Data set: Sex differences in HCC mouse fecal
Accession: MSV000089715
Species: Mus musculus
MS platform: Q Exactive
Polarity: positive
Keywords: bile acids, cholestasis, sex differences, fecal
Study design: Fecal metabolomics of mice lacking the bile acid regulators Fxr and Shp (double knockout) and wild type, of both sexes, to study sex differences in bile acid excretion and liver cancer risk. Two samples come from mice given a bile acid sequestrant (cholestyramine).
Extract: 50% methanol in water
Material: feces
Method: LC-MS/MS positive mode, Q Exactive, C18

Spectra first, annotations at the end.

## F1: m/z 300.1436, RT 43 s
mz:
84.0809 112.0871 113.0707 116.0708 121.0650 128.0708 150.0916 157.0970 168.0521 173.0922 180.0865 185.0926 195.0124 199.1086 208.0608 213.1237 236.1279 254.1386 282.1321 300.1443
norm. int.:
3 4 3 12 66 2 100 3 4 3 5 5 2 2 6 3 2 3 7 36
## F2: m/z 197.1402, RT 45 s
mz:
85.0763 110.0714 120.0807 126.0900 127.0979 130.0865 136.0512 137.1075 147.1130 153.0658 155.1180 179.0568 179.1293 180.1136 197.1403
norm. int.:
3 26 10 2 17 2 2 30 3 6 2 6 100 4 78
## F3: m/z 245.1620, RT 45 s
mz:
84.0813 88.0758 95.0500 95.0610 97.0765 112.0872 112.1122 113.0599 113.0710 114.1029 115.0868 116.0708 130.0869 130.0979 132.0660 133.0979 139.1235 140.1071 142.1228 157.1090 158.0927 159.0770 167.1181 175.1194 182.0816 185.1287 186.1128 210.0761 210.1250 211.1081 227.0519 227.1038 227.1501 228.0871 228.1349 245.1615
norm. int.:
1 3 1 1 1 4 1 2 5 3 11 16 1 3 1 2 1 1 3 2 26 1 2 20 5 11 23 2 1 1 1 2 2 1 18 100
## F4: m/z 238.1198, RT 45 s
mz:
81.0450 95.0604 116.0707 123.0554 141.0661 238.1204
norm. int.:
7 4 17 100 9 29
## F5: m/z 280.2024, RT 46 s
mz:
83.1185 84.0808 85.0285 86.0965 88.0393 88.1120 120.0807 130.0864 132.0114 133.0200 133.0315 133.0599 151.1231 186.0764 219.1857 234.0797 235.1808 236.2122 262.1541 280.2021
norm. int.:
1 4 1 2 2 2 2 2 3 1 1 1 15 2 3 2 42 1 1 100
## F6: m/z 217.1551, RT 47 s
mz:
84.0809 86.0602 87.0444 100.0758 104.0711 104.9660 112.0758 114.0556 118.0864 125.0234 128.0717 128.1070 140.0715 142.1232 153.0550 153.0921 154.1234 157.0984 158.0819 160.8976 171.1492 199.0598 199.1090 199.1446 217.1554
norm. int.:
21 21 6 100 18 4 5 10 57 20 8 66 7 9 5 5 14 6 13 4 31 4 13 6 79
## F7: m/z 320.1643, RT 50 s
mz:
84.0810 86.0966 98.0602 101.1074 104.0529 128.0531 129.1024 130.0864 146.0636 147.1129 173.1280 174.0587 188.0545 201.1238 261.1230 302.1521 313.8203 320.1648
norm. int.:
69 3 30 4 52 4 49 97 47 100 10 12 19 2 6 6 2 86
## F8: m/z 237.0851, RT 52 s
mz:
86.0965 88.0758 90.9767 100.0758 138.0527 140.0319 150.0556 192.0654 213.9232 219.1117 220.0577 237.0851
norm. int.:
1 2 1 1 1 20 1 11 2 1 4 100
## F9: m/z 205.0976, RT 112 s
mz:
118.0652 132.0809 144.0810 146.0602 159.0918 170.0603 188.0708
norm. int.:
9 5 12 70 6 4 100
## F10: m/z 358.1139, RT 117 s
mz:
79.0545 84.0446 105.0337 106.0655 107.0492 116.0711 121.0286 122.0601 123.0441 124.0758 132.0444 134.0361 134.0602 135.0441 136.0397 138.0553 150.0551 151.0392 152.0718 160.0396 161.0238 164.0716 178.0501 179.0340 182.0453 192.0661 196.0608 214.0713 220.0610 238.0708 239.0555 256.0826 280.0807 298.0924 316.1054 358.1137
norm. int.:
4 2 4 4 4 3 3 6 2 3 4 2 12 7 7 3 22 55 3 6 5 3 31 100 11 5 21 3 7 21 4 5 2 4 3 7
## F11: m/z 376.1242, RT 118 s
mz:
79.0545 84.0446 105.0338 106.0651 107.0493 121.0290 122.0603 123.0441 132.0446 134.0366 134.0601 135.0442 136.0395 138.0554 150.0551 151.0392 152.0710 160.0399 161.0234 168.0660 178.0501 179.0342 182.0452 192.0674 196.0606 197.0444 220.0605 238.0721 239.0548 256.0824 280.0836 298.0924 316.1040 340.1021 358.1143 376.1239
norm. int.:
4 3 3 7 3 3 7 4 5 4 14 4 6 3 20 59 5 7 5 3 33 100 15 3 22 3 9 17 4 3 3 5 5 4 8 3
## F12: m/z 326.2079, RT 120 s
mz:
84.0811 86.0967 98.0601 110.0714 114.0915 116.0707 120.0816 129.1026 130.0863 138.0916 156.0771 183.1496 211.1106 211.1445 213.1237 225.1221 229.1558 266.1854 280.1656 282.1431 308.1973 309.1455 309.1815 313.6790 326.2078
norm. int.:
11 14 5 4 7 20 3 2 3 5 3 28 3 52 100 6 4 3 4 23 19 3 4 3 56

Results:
F1 (300.1436): C14H22NO6+; most likely C14H21NO6 as [M+H]+. No structure assigned. Estimated probability 0.94.
Annotated peaks: m/z 116.0708 C5H10NO2+ loss of C9H12O4; m/z 121.0650 C8H9O+ loss of C6H13NO5; m/z 150.0916 C9H12NO+ loss of C5H10O5; m/z 180.0865 C6H14NO5+ loss of C8H8O; m/z 300.1443 precursor
Structure candidates for C14H21NO6 [M+H]+, most likely first: OCC1OC(O)(CNCCc2ccc(O)cc2)C(O)C1O (in silico), p=0.07; O=C(CNCCc1ccc(O)cc1)C(O)C(O)C(O)CO (in silico), p=0.07; not listed, p=0.86
F2 (197.1402): The ion is C9H17N4O+.
Annotated peaks: m/z 110.0714 C5H8N3+ loss of C4H9NO; m/z 120.0807 C8H10N+ loss of CH7N3O; m/z 127.0979 C5H11N4+ loss of C4H6O; m/z 137.1075 C8H13N2+ loss of CH4N2O; m/z 179.1293 C9H15N4+ loss of H2O; m/z 197.1403 precursor
F3 (245.1620): C10H21N4O3+; most likely C10H20N4O3 as [M+H]+. No structure assigned.
Annotated peaks: m/z 84.0813 C5H10N+ loss of C5H11N3O3; m/z 88.0758 C4H10NO+ loss of C6H11N3O2; m/z 97.0765 C5H9N2+ loss of C5H12N2O3; m/z 112.0872 C5H10N3+ loss of C5H11NO3; m/z 112.1122 C7H14N+ loss of C3H7N3O3; m/z 113.0599 C6H9O2+ loss of C4H12N4O; m/z 113.0710 C5H9N2O+ loss of C5H12N2O2; m/z 114.1029 C5H12N3+ loss of C5H9NO3; m/z 115.0868 C5H11N2O+ loss of C5H10N2O2; m/z 116.0708 C5H10NO2+ loss of C5H11N3O; m/z 130.0869 C6H12NO2+ loss of C4H9N3O; m/z 130.0979 C5H12N3O+ loss of C5H9NO2; m/z 133.0979 C5H13N2O2+ loss of C5H8N2O; m/z 140.1071 C8H14NO+ loss of C2H7N3O2; m/z 142.1228 C8H16NO+ loss of C2H5N3O2; m/z 157.1090 C6H13N4O+ loss of C4H8O2; m/z 158.0927 C6H12N3O2+ loss of C4H9NO; m/z 159.0770 C6H11N2O3+ loss of C4H10N2; m/z 167.1181 C9H15N2O+ loss of CH6N2O2; m/z 175.1194 C6H15N4O2+ loss of C4H6O; m/z 185.1287 C9H17N2O2+ loss of CH4N2O; m/z 186.1128 C9H16NO3+ loss of CH5N3; m/z 227.1501 C10H19N4O2+ loss of H2O; m/z 228.1349 C10H18N3O3+ loss of NH3; m/z 245.1615 precursor
Structure candidates for C10H20N4O3 [M+H]+, most likely first: C4:0 N-Acyl Arginine, CCCC(=O)NC(CCCNC(=N)N)C(=O)O (in silico), p=0.11; not listed, p=0.89
F4 (238.1198): C11H16N3O3+; most likely C11H15N3O3 as [M+H]+. No structure assigned. Estimated probability 0.99.
Annotated peaks: m/z 81.0450 C4H5N2+ loss of C7H11NO3; m/z 116.0707 C5H10NO2+ loss of C6H6N2O; m/z 123.0554 C6H7N2O+ loss of C5H9NO2; m/z 141.0661 C6H9N2O2+ loss of C5H7NO; m/z 238.1204 precursor
Structure candidates for C11H15N3O3 [M+H]+, most likely first: O=C(O)C1CCCN1C(=O)CCc1c[nH]cn1 (in silico), p=0.21; not listed, p=0.79
F5 (280.2024): The ion is C15H26N3O2+. Estimated probability 0.99.
Annotated peaks: m/z 84.0808 C5H10N+ loss of C10H16N2O2; m/z 88.0393 C3H6NO2+ loss of C12H20N2; m/z 88.1120 C5H14N+ loss of C10H12N2O2; m/z 120.0807 C8H10N+ loss of C7H16N2O2; m/z 130.0864 C6H12NO2+ loss of C9H14N2; m/z 151.1231 C9H15N2+ loss of C6H11NO2; m/z 219.1857 C14H23N2+ loss of CH3NO2; m/z 235.1808 C14H23N2O+ loss of CH3NO; m/z 280.2021 precursor
F6 (217.1551): C10H21N2O3+; most likely C10H20N2O3 as [M+H]+. No structure assigned. Class: Carboxylic acids and derivatives. Estimated probability 0.96.
Annotated peaks: m/z 84.0809 C5H10N+ loss of C5H11NO3; m/z 86.0602 C4H8NO+ loss of C6H13NO2; m/z 87.0444 C4H7O2+ loss of C6H14N2O; m/z 100.0758 C5H10NO+ loss of C5H11NO2; m/z 104.0711 C4H10NO2+ loss of C6H11NO; m/z 112.0758 C6H10NO+ loss of C4H11NO2; m/z 114.0556 C5H8NO2+ loss of C5H13NO; m/z 118.0864 C5H12NO2+ loss of C5H9NO; m/z 128.0717 C6H10NO2+ loss of C4H11NO; m/z 128.1070 C7H14NO+ loss of C3H7NO2; m/z 140.0715 C7H10NO2+ loss of C3H11NO; m/z 142.1232 C8H16NO+ loss of C2H5NO2; m/z 153.0921 C9H13O2+ loss of CH8N2O; m/z 154.1234 C9H16NO+ loss of CH5NO2; m/z 157.0984 C7H13N2O2+ loss of C3H8O; m/z 158.0819 C7H12NO3+ loss of C3H9N; m/z 171.1492 C9H19N2O+ loss of CH2O2; m/z 199.1446 C10H19N2O2+ loss of H2O; m/z 217.1554 precursor
Structure candidates for C10H20N2O3 [M+H]+, most likely first: 2-(5-aminopentanoylamino)-3-methylbutanoic acid, CC(C)C(NC(=O)CCCCN)C(=O)O, p=0.31; not listed, p=0.69
F7 (320.1643): C13H26N3O4S+; most likely C13H25N3O4S as [M+H]+. No structure assigned.
Annotated peaks: m/z 84.0810 C5H10N+; m/z 98.0602 C5H8NO+; m/z 104.0529 C4H10NS+; m/z 128.0531 C6H10NS+ loss of C7H16N2O4; m/z 129.1024 C6H13N2O+ loss of C7H13NO3S; m/z 130.0864 C6H12NO2+ loss of C7H14N2O2S; m/z 146.0636 C6H12NOS+ loss of C7H14N2O3; m/z 147.1129 C6H15N2O2+ loss of C7H11NO2S; m/z 173.1280 C8H17N2O2+ loss of C5H9NO2S; m/z 174.0587 C7H12NO2S+ loss of C6H14N2O2; m/z 320.1648 precursor
Structure candidates for C13H25N3O4S [M+H]+, most likely first: CSCCC(NC(C)=O)C(=O)NC(CCCCN)C(=O)O (in silico), p=0.22; not listed, p=0.78
F8 (237.0851): C9H14N2NaO4+; most likely C9H14N2O4 as [M+Na]+. No structure assigned. Class: Carboxylic acids and derivatives.
Annotated peaks: m/z 88.0758 C4H10NO+ loss of C5H4NNaO3; m/z 100.0758 C5H10NO+ loss of C4H4NNaO3; m/z 138.0527 C5H9NNaO2+ loss of C4H5NO2; m/z 140.0319 C4H7NNaO3+ loss of C5H7NO; m/z 150.0556 C8H8NO2+ loss of CH6NNaO2; m/z 220.0577 C9H11NNaO4+ loss of NH3; m/z 237.0851 precursor
Structure candidates for C9H14N2O4 [M+Na]+, most likely first: 1-(2-acetamidoacetyl)pyrrolidine-2-carboxylic acid, CC(=O)NCC(=O)N1CCCC1C(=O)O, p=0.18; NC(=O)CCC(=O)N1CCCC1C(=O)O (in silico), p=0.14; CC(C(N)=O)C(=O)N1CCCC1C(=O)O, p=0.03; not listed, p=0.65
F9 (205.0976): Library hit: Tryptophan; C11H12N2O2; [M+H]+; NC(Cc1c[nH]c2ccccc12)C(=O)O. Alternative with the same formula: O=C(O)CNCc1c[nH]c2ccccc12.
Annotated peaks: m/z 118.0652 C8H8N+ loss of C3H5NO2; m/z 132.0809 C9H10N+ loss of C2H3NO2; m/z 144.0810 C10H10N+ loss of CH3NO2; m/z 146.0602 C9H8NO+ loss of C2H5NO; m/z 159.0918 C10H11N2+ loss of CH2O2; m/z 170.0603 C11H8NO+ loss of H2O + NH3; m/z 188.0708 C11H10NO2+ loss of NH3
F10 (358.1139): The ion is C15H20NO9+.
Annotated peaks: m/z 122.0601 C7H8NO+; m/z 132.0444 C8H6NO+; m/z 134.0602 C8H8NO+; m/z 135.0441 C8H7O2+; m/z 136.0397 C7H6NO2+; m/z 150.0551 C8H8NO2+; m/z 151.0392 C8H7O3+; m/z 160.0396 C9H6NO2+ loss of C6H14O7; m/z 161.0238 C9H5O3+ loss of C6H15NO6; m/z 178.0501 C9H8NO3+ loss of C6H12O6; m/z 179.0340 C9H7O4+ loss of C6H13NO5; m/z 182.0453 C8H8NO4+ loss of C7H12O5; m/z 192.0661 C10H10NO3+ loss of C5H10O6; m/z 196.0608 C9H10NO4+ loss of C6H10O5; m/z 220.0610 C11H10NO4+ loss of C4H10O5; m/z 238.0708 C11H12NO5+ loss of C4H8O4; m/z 256.0826 C11H14NO6+ loss of C4H6O3; m/z 358.1137 precursor
F11 (376.1242): The ion is C15H22NO10+. Estimated probability 1.00.
Annotated peaks: m/z 106.0651 C7H8N+; m/z 122.0603 C7H8NO+; m/z 123.0441 C7H7O2+; m/z 132.0446 C8H6NO+; m/z 134.0601 C8H8NO+; m/z 136.0395 C7H6NO2+; m/z 150.0551 C8H8NO2+; m/z 151.0392 C8H7O3+; m/z 152.0710 C8H10NO2+; m/z 160.0399 C9H6NO2+; m/z 161.0234 C9H5O3+; m/z 178.0501 C9H8NO3+ loss of C6H14O7; m/z 179.0342 C9H7O4+ loss of C6H15NO6; m/z 182.0452 C8H8NO4+ loss of C7H14O6; m/z 196.0606 C9H10NO4+ loss of C6H12O6; m/z 238.0721 C11H12NO5+ loss of C4H10O5; m/z 239.0548 C11H11O6+ loss of C4H11NO4; m/z 298.0924 C13H16NO7+ loss of C2H6O3; m/z 316.1040 C13H18NO8+ loss of C2H4O2; m/z 358.1143 C15H20NO9+ loss of H2O; m/z 376.1239 precursor
F12 (326.2079): C16H28N3O4+; most likely C16H27N3O4 as [M+H]+. No structure assigned. Estimated probability 0.94.
Annotated peaks: m/z 84.0811 C5H10N+; m/z 86.0967 C5H12N+; m/z 98.0601 C5H8NO+; m/z 110.0714 C5H8N3+; m/z 114.0915 C6H12NO+; m/z 116.0707 C5H10NO2+; m/z 138.0916 C8H12NO+ loss of C8H16N2O3; m/z 183.1496 C10H19N2O+ loss of C6H9NO3; m/z 211.1445 C11H19N2O2+ loss of C5H9NO2; m/z 213.1237 C10H17N2O3+ loss of C6H11NO; m/z 229.1558 C11H21N2O3+ loss of C5H7NO; m/z 280.1656 C14H22N3O3+ loss of C2H6O; m/z 308.1973 C16H26N3O3+ loss of H2O; m/z 326.2078 precursor
Structure candidates for C16H27N3O4 [M+H]+, most likely first: Ile-Pro-Pro, CCC(C)C(N)C(=O)N1CCCC1C(=O)N1CCCC1C(=O)O, p=0.47; Leu-Pro-Pro, CC(C)CC(N)C(=O)N1CCCC1C(=O)N1CCCC1C(=O)O, p=0.32; not listed, p=0.21
